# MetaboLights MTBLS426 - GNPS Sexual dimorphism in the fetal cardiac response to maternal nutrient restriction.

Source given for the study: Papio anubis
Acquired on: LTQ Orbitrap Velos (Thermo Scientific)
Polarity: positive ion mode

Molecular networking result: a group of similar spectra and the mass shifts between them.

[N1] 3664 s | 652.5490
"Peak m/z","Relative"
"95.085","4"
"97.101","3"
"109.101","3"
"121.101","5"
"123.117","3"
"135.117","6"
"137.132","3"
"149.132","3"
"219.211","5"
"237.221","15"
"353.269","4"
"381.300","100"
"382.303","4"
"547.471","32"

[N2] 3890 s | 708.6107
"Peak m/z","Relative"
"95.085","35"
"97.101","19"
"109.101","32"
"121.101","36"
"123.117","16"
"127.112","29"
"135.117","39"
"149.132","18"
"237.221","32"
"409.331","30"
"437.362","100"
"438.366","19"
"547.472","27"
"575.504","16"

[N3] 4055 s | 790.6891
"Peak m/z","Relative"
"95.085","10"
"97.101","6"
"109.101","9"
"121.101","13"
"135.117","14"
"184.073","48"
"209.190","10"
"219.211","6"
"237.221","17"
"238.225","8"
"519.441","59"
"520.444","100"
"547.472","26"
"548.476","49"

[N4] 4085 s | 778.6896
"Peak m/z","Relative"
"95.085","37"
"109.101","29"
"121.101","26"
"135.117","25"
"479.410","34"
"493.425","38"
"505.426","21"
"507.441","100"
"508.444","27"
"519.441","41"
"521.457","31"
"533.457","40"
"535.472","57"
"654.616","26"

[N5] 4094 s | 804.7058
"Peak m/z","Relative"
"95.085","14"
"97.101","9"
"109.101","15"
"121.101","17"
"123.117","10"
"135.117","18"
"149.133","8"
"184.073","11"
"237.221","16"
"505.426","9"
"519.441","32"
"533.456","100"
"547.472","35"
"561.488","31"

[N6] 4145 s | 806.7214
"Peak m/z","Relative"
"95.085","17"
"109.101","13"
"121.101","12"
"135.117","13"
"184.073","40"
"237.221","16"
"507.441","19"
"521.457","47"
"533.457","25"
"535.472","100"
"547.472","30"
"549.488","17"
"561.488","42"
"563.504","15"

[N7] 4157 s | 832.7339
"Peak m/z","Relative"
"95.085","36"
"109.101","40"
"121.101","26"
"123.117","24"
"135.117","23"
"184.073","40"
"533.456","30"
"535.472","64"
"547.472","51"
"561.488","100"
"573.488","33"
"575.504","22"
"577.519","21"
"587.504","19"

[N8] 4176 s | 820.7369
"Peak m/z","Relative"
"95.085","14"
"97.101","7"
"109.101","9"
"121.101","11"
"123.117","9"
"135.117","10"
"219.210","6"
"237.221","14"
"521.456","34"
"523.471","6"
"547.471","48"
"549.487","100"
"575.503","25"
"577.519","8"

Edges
N1 to N5: +152.157, +C11H20
N1 to N2: +56.062, +C4H8
N5 to N6: +2.016, +H2
N5 to N8: +16.031, +CH4
N4 to N5: +26.016, +C2H2
N2 to N3: +82.078, +C6H10
N6 to N7: +26.013, +C2H2

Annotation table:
N1: Likely formula C39H70O6 ([M+NH4]+, ion C39H74NO6+).
N5: [M+NH4]+ of TG 47:3, C50H90O6 (rule-based lipid annotation). Sum composition; the individual chains are not resolved.
N2: triacylglycerol; TG 40:2; C43H78O6; [M+NH4]+.
N6: Lipid: TG 47:2 (C50H92O6, [M+NH4]+).
N8: [M+NH4]+ of TG 48:2, C51H94O6 (rule-based lipid annotation).
N4: triacylglycerol; TG 45:2; C48H88O6; [M+NH4]+. Sum composition; the individual chains are not resolved.
N3: [M+NH4]+ of TG 46:3, C49H88O6 (rule-based lipid annotation).
N7: [M+NH4]+ of TG 49:3, C52H94O6 (rule-based lipid annotation).
